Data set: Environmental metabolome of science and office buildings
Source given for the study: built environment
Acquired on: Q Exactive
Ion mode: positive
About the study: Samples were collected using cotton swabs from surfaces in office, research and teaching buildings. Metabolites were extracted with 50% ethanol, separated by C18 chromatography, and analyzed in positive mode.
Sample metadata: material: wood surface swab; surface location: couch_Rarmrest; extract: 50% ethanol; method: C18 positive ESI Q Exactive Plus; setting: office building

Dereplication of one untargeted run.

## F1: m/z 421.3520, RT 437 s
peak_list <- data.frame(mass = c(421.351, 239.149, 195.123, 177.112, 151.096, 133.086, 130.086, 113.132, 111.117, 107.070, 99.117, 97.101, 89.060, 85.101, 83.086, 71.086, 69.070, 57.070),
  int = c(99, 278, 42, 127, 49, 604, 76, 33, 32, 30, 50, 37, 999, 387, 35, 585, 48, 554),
  assignment = c("precursor", "C10H23O6+", "C8H19O5+", NA, "C6H15O4+", NA, NA, NA, NA, NA, "C7H15+", NA, NA, "C6H13+", NA, "C5H11+", "C5H9+", "C4H9+"))
Assignment: C23H49O6+; most likely C23H48O6 as [M+H]+. No structure assigned. Class: Organooxygen compounds. Estimated probability 0.97.
Chance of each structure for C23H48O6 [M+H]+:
  0.48 2-[2-[2-[2-(2-tridecoxyethoxy)ethoxy]ethoxy]ethoxy]ethanol, CCCCCCCCCCCCCOCCOCCOCCOCCOCCO
  0.52 not listed

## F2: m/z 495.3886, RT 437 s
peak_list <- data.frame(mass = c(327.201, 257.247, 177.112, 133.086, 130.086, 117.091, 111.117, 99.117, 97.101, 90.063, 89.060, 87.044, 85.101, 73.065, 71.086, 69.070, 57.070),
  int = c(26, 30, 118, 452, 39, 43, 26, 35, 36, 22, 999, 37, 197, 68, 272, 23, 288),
  assignment = c(NA, NA, "C8H17O4+", "C6H13O3+", NA, "C6H13O2+", NA, NA, NA, NA, "C4H9O2+", NA, "C6H13+", "C4H9O+", "C5H11+", NA, "C4H9+"))
Assignment: Composition C26H55O8+; not identified further. Class: Organooxygen compounds. Estimated probability 0.99.

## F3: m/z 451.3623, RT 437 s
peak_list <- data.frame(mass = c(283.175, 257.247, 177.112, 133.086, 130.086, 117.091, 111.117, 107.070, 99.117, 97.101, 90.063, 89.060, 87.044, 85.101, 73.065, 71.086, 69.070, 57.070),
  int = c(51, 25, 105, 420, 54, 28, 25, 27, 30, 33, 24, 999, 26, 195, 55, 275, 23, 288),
  assignment = c("C12H27O7+", NA, NA, NA, NA, NA, NA, NA, NA, NA, NA, NA, NA, "C6H13+", "C4H9O+", "C5H11+", NA, "C4H9+"))
Assignment: Composition C24H51O7+; not identified further. Estimated probability 1.00.

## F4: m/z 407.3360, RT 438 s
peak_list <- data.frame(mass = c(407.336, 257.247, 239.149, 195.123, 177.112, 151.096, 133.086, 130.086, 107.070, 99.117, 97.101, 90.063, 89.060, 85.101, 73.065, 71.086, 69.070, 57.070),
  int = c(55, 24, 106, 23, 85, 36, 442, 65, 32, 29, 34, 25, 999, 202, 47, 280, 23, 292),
  assignment = c("precursor", NA, "C10H23O6+", "C8H19O5+", NA, "C6H15O4+", NA, NA, NA, "C7H15+", "C7H13+", NA, NA, "C6H13+", "C4H9O+", "C5H11+", "C5H9+", "C4H9+"))
Assignment: Putatively Laureth-5 (C22H46O6, [M+H]+): CCCCCCCCCCCCOCCOCCOCCOCCOCCO Branching and double-bond position are not determined by this spectrum.

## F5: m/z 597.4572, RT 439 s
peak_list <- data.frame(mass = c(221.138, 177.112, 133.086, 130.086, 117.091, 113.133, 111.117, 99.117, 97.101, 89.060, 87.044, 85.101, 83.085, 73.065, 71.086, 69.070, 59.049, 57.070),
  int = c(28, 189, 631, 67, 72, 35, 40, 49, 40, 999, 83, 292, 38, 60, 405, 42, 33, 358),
  assignment = c(NA, "C8H17O4+", "C6H13O3+", NA, "C6H13O2+", NA, NA, "C7H15+", NA, "C4H9O2+", "C4H7O2+", "C6H13+", NA, "C4H9O+", "C5H11+", "C5H9+", NA, "C4H9+"))
Assignment: Composition C31H65O10+; not identified further. Estimated probability 0.99.

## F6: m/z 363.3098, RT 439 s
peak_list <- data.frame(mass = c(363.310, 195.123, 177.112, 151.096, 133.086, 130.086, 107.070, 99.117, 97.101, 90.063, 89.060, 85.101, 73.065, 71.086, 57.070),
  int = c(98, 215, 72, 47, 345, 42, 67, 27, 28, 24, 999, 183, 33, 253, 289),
  assignment = c("precursor", "C8H19O5+", NA, "C6H15O4+", NA, NA, "C4H11O3+", "C7H15+", "C7H13+", NA, NA, "C6H13+", "C4H9O+", "C5H11+", "C4H9+"))
Assignment: Putatively 3,6,9,12-Tetraoxatetracosan-1-ol (C20H42O5, [M+H]+): CCCCCCCCCCCCOCCOCCOCCOCCO Branching and double-bond position are not determined by this spectrum.

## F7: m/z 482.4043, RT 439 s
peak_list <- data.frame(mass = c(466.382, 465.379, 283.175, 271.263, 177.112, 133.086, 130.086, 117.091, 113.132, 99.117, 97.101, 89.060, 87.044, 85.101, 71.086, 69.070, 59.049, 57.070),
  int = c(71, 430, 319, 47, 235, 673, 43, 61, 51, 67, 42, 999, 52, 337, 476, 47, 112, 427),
  assignment = c(NA, "C25H53O7+ (loss of NH3)", "C12H27O7+", NA, NA, NA, NA, "C6H13O2+", "C8H17+", "C7H15+", "C7H13+", NA, "C4H7O2+", "C6H13+", "C5H11+", "C5H9+", "C3H7O+", "C4H9+"))
Assignment: C25H56NO7+; most likely C25H52O7 as [M+NH4]+. No structure assigned. Class: Organooxygen compounds. Estimated probability 0.99.
Chance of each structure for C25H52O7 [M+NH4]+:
  0.30 CCCCCCCCCCCCCOCCOCCOCCOCCOCCOCCO
  0.11 CC(C)CCCCCCCCCCOCCOCCOCCOCCOCCOCCO
  0.59 not listed

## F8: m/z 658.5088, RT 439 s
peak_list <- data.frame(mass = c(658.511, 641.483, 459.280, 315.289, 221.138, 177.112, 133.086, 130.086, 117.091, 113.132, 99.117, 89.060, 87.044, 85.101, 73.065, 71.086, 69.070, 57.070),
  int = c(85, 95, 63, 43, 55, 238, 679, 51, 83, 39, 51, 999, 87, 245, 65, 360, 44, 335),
  assignment = c("precursor", "C33H69O11+ (loss of NH3)", "C20H43O11+", "C19H39O3+", "C10H21O5+", "C8H17O4+", "C6H13O3+", NA, "C6H13O2+", NA, "C7H15+", "C4H9O2+", "C4H7O2+", "C6H13+", "C4H9O+", "C5H11+", "C5H9+", "C4H9+"))
Assignment: Composition C33H72NO11+; not identified further. Class: Organooxygen compounds. Estimated probability 1.00.

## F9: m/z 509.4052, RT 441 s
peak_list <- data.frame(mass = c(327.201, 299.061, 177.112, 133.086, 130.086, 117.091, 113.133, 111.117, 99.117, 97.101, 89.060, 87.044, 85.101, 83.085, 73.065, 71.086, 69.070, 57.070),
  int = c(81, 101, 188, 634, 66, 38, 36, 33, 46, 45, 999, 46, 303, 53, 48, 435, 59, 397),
  assignment = c("C14H31O8+", NA, NA, NA, NA, NA, NA, NA, "C7H15+", "C7H13+", NA, "C4H7O2+", "C6H13+", "C6H11+", "C4H9O+", "C5H11+", "C5H9+", "C4H9+"))
Assignment: C27H57O8+; most likely C27H56O8 as [M+H]+. No structure assigned. Class: Organooxygen compounds. Estimated probability 0.98.
Chance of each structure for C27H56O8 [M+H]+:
  0.30 CCCCCCCCCCCCCOCCOCCOCCOCCOCCOCCOCCO
  0.10 CC(C)CCCCCCCCCCOCCOCCOCCOCCOCCOCCOCCO
  0.60 not listed

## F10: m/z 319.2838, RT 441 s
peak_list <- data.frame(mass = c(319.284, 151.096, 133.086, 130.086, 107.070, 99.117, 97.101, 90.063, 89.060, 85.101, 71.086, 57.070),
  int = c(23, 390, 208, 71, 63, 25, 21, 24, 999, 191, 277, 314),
  assignment = c("precursor", "C6H15O4+", NA, NA, "C4H11O3+", "C7H15+", "C7H13+", NA, NA, "C6H13+", "C5H11+", "C4H9+"))
Assignment: Triethylene Glycol Monododecyl Ether, C18H38O4, [M+H]+, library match (level 2). SMILES CCCCCCCCCCCCOCCOCCOCCO The spectrum does not place double bonds or branches.

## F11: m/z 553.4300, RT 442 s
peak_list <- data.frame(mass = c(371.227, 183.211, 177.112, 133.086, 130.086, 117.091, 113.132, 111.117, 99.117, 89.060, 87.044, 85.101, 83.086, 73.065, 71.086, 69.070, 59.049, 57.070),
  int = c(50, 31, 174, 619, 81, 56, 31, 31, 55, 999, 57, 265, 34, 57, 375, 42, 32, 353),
  assignment = c("C16H35O9+", NA, "C8H17O4+", "C6H13O3+", NA, "C6H13O2+", NA, NA, "C7H15+", "C4H9O2+", "C4H7O2+", "C6H13+", NA, "C4H9O+", "C5H11+", "C5H9+", NA, "C4H9+"))
Assignment: C29H61O9+; most likely C29H60O9 as [M+H]+. No structure assigned. Class: Organooxygen compounds. Estimated probability 0.99.
Chance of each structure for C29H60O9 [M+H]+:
  0.27 CCCCCCCCCCCCCOCCOCCOCCOCCOCCOCCOCCOCCO
  0.03 CCCCCCC(C)CCCCCOCCOCCOCCOCCOCCOCCOCCOCCO (in silico)
  0.70 not listed

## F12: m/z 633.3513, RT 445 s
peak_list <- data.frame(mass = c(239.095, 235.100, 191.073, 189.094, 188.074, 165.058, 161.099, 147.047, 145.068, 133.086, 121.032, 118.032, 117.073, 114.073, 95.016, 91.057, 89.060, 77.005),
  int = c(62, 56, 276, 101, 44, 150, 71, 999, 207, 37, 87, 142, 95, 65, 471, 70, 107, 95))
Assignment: No annotation.

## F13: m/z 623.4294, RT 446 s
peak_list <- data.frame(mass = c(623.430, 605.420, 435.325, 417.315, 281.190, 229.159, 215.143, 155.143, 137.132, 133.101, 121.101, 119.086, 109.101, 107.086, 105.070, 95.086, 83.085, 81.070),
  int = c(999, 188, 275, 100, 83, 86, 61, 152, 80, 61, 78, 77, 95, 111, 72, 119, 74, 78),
  assignment = c("precursor", "C39H57O5+ (loss of H2O)", "C30H43O2+", "C30H41O+", "C20H25O+", "C16H21O+", "C15H19O+", "C10H19O+", "C10H17+", "C10H13+", "C9H13+", "C9H11+", "C8H13+", "C8H11+", "C8H9+", "C7H11+", "C6H11+", "C6H9+"))
Assignment: Composition C39H59O6+; not identified further. Estimated probability 0.96.

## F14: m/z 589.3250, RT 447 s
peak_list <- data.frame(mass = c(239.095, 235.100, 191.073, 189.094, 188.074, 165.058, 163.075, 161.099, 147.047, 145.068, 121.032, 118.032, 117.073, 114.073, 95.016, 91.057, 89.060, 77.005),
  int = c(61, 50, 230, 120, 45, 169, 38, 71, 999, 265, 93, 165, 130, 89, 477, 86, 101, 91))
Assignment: No annotation.

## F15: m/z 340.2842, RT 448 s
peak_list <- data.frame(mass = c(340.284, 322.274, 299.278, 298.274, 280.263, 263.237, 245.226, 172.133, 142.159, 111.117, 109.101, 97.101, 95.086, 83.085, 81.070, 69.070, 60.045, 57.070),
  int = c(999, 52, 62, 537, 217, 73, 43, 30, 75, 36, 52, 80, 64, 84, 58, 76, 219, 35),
  assignment = c("precursor", "C20H36NO2+ (loss of H2O)", NA, "C18H36NO2+ (loss of C2H2O)", "C18H34NO+ (loss of C2H4O2)", "C18H31O+ (loss of C2H7NO2)", "C18H29+ (loss of C2H9NO3)", "C9H18NO2+", "C9H20N+", "C8H15+", "C8H13+", "C7H13+", "C7H11+", "C6H11+", "C6H9+", "C5H9+", "C2H6NO+", "C4H9+"))
Assignment: C20H38NO3+; most likely C20H37NO3 as [M+H]+. No structure assigned. Class: Fatty Acyls. Estimated probability 0.80.

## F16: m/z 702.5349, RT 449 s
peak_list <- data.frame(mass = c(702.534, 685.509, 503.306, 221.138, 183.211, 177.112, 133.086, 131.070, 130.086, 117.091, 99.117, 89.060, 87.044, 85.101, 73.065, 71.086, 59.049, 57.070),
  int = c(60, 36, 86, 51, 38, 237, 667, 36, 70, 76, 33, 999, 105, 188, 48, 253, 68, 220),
  assignment = c("precursor", NA, "C22H47O12+", "C10H21O5+", NA, "C8H17O4+", "C6H13O3+", NA, NA, "C6H13O2+", NA, "C4H9O2+", "C4H7O2+", "C6H13+", "C4H9O+", "C5H11+", "C3H7O+", "C4H9+"))
Assignment: C35H76NO12+; most likely C35H72O12 as [M+NH4]+. No structure assigned. Class: Organooxygen compounds. Estimated probability 0.95.
Chance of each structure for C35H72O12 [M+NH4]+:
  0.30 CCCCCCCCCCCCCOCCOCCOCCOCCOCCOCCOCCOCCOCCOCCOCCO
  0.08 CC(C)CCCCCCCCCCOCCOCCOCCOCCOCCOCCOCCOCCOCCOCCOCCO
  0.62 not listed

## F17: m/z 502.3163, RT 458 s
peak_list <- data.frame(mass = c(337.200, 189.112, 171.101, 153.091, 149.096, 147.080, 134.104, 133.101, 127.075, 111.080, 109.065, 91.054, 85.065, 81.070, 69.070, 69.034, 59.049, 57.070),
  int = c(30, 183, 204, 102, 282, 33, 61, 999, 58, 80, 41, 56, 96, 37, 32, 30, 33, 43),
  assignment = c(NA, "C9H17O4+", "C9H15O3+", "C9H13O2+", "C10H13O+", "C10H11O+", NA, "C10H13+", NA, NA, "C7H9O+", "C7H7+", "C5H9O+", NA, NA, NA, NA, NA))
Assignment: C29H40O6, [M+NH4]+: CCCc1ccc(C2OC(C(O)CO)C3OC(c4ccc(CCC)cc4)OC(CCC)C3O2)cc1 or an isomer (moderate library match).

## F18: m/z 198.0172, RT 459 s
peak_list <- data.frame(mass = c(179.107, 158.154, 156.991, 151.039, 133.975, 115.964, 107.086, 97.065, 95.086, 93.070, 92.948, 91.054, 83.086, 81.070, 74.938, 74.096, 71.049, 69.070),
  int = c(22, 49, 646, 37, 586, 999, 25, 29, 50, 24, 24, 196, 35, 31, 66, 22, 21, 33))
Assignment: No confident match or formula.

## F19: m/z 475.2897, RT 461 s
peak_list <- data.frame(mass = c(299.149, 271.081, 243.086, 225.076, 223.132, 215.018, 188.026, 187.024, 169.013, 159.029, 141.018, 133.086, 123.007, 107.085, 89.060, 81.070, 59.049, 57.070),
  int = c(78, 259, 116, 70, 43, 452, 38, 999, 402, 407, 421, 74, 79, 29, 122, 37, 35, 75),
  assignment = c("C15H23O6+", NA, "C11H15O6+", "C11H13O5+", "C13H19O3+", "C8H7O7+", NA, "C7H7O6+", "C7H5O5+", "C6H7O5+", "C6H5O4+", "C6H13O3+", NA, NA, "C4H9O2+", NA, NA, "C4H9+"))
Assignment: C24H43O9+; most likely C24H42O9 as [M+H]+. No structure assigned. Class: Carboxylic acids and derivatives. Estimated probability 0.95.

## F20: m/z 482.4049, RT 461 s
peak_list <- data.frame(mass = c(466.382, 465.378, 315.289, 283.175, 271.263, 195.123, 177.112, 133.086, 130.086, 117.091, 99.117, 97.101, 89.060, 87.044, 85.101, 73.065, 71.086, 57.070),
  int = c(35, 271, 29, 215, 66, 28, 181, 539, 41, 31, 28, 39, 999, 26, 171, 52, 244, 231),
  assignment = c(NA, "C25H53O7+ (loss of NH3)", NA, "C12H27O7+", NA, NA, NA, NA, NA, NA, NA, NA, NA, NA, "C6H13+", "C4H9O+", "C5H11+", "C4H9+"))
Assignment: C25H56NO7+; most likely C25H52O7 as [M+NH4]+. No structure assigned. Estimated probability 0.98.
Chance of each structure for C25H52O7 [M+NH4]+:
  0.30 CCCCCCCCCCCCCOCCOCCOCCOCCOCCOCCO
  0.09 CC(C)CCCCCCCCCCOCCOCCOCCOCCOCCOCCO
  0.61 not listed

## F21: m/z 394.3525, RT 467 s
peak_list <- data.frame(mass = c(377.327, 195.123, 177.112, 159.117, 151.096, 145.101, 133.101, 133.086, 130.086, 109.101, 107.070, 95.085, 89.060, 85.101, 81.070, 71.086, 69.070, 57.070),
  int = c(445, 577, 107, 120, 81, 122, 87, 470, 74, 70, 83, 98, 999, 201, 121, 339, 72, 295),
  assignment = c("C21H45O5+ (loss of NH3)", "C8H19O5+", NA, "C12H15+", "C6H15O4+", "C11H13+", "C10H13+", NA, NA, "C8H13+", "C4H11O3+", "C7H11+", NA, "C6H13+", "C6H9+", "C5H11+", "C5H9+", "C4H9+"))
Assignment: C21H48NO5+; most likely C21H44O5 as [M+NH4]+. No structure assigned. Class: Organooxygen compounds. Estimated probability 0.96.
Chance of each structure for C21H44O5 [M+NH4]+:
  0.30 2-[2-[2-(2-tridecoxyethoxy)ethoxy]ethoxy]ethanol, CCCCCCCCCCCCCOCCOCCOCCOCCO
  0.05 2-[2-[2-[2-(11-methyldodecoxy)ethoxy]ethoxy]ethoxy]ethanol, CC(C)CCCCCCCCCCOCCOCCOCCOCCO
  0.65 not listed

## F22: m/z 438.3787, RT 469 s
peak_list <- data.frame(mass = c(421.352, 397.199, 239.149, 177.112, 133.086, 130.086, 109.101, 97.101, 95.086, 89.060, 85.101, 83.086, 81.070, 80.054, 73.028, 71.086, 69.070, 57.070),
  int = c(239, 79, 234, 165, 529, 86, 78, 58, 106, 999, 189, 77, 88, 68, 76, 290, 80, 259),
  assignment = c("C23H49O6+ (loss of NH3)", NA, "C10H23O6+", NA, NA, NA, "C8H13+", "C7H13+", "C7H11+", NA, "C6H13+", "C6H11+", "C6H9+", NA, "C3H5O2+", "C5H11+", "C5H9+", "C4H9+"))
Assignment: C23H52NO6+; most likely C23H48O6 as [M+NH4]+. No structure assigned. Class: Organooxygen compounds. Estimated probability 0.95.
Chance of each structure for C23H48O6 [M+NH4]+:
  0.30 2-[2-[2-[2-(2-tridecoxyethoxy)ethoxy]ethoxy]ethoxy]ethanol, CCCCCCCCCCCCCOCCOCCOCCOCCOCCO
  0.70 not listed

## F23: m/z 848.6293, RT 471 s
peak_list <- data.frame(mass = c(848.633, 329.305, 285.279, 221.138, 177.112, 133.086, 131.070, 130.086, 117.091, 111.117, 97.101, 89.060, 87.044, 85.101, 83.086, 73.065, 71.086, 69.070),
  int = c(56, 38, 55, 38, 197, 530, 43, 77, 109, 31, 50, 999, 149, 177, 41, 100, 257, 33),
  assignment = c("precursor", NA, "C18H37O2+", NA, "C8H17O4+", "C6H13O3+", "C6H11O3+", NA, "C6H13O2+", NA, "C7H13+", "C4H9O2+", "C4H7O2+", "C6H13+", "C6H11+", "C4H9O+", "C5H11+", NA))
Assignment: C42H90NO15+; most likely C42H86O15 as [M+NH4]+. No structure assigned. Estimated probability 0.95.
Chance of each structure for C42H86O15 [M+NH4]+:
  0.30 CCCCCCCCCCCCCCOCCOCCOCCOCCOCCOCCOCCOCCOCCOCCOCCOCCOCCOCCO
  0.70 not listed

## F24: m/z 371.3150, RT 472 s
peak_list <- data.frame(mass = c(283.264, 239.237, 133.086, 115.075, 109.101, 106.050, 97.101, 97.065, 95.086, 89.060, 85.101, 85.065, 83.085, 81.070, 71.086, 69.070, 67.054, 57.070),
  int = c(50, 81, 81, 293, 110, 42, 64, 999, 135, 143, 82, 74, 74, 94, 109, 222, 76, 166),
  assignment = c("C18H35O2+ (loss of C4H8O2)", "C16H31O+", NA, "C6H11O2+", "C8H13+", NA, "C7H13+", "C6H9O+", "C7H11+", NA, "C6H13+", "C5H9O+", "C6H11+", "C6H9+", "C5H11+", "C5H9+", "C5H7+", "C4H9+"))
Assignment: C22H43O4+; most likely C22H42O4 as [M+H]+. No structure assigned. Class: Fatty Acyls. Estimated probability 0.88.

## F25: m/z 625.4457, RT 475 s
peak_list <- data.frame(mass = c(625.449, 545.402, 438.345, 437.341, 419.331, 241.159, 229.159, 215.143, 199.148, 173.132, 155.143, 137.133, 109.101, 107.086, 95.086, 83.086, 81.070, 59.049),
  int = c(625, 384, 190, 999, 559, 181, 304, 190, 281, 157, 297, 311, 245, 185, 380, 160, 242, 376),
  assignment = c("precursor", NA, NA, "C30H45O2+", "C30H43O+", "C17H21O+", "C16H21O+", "C15H19O+", "C15H19+", "C13H17+", "C10H19O+", "C10H17+", "C8H13+", "C8H11+", "C7H11+", "C6H11+", "C6H9+", "C3H7O+"))
Assignment: Composition C39H61O6+; not identified further. Estimated probability 0.93.

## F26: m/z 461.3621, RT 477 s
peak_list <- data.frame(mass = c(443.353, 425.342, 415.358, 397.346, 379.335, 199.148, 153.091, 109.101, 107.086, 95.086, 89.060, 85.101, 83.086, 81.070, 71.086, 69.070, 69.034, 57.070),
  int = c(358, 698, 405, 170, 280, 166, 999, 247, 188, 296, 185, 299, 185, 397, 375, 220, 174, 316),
  assignment = c("C29H47O3+ (loss of H2O)", "C29H45O2+ (loss of 2 H2O)", "C28H47O2+ (loss of CH2O2)", "C28H45O+ (loss of CH2O2 + H2O)", "C28H43+ (loss of CH6O4)", "C15H19+", "C9H13O2+", "C8H13+", "C8H11+", "C7H11+", NA, "C6H13+", "C6H11+", "C6H9+", "C5H11+", "C5H9+", "C4H5O+", "C4H9+"))
Assignment: Composition C29H49O4+; not identified further. Class: Steroids and steroid derivatives. Estimated probability 0.95.

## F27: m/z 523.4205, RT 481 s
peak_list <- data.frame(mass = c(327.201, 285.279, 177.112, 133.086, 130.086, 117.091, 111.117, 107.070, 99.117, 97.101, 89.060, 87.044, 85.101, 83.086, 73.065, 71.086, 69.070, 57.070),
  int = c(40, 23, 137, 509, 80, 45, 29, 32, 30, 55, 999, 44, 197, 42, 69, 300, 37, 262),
  assignment = c(NA, NA, NA, NA, NA, "C6H13O2+", NA, NA, NA, "C7H13+", NA, "C4H7O2+", "C6H13+", "C6H11+", "C4H9O+", "C5H11+", NA, "C4H9+"))
Assignment: C28H59O8+; most likely C28H58O8 as [M+H]+. No structure assigned. Class: Organooxygen compounds. Estimated probability 0.98.
Chance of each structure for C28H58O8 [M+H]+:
  0.48 CCCCCCCCCCCCCCOCCOCCOCCOCCOCCOCCOCCO
  0.03 CCCCCCCCCCCC(C)COCCOCCOCCOCCOCCOCCOCCO (in silico)
  0.49 not listed

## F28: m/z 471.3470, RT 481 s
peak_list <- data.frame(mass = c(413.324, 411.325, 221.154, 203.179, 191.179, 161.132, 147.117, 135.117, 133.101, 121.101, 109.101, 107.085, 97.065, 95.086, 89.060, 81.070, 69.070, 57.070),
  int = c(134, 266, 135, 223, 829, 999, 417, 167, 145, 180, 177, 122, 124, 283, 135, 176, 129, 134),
  assignment = c(NA, "C28H43O2+ (loss of C2H4O2)", "C14H21O2+", "C15H23+", "C14H23+", "C12H17+", "C11H15+", "C10H15+", "C10H13+", "C9H13+", "C8H13+", "C8H11+", NA, "C7H11+", NA, "C6H9+", "C5H9+", NA))
Assignment: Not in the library, but it fragments like Ursolic acid 3-acetate (CC(=O)OC1CCC2(C)C(CCC3(C)C2CC=C2C4C(C)C(C)CCC4(C(=O)O)CCC23C)C1(C)C) offset by -28.0313 = -C2H4. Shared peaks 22, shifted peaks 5. So [M+H]+ of C30H46O4. The formula is firmer than the structure.

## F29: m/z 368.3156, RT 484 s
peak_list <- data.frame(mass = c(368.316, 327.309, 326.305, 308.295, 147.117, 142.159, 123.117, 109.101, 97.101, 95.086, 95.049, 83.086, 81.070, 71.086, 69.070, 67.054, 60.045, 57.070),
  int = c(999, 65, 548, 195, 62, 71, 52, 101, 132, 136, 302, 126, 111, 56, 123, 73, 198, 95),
  assignment = c("precursor", NA, "C20H40NO2+ (loss of C2H2O)", "C20H38NO+ (loss of C2H4O2)", "C11H15+", "C9H20N+", "C9H15+", "C8H13+", "C7H13+", "C7H11+", "C6H7O+", "C6H11+", "C6H9+", "C5H11+", "C5H9+", "C5H7+", "C2H6NO+", "C4H9+"))
Assignment: Tentative composition C22H42NO3+. Estimated probability 0.81.
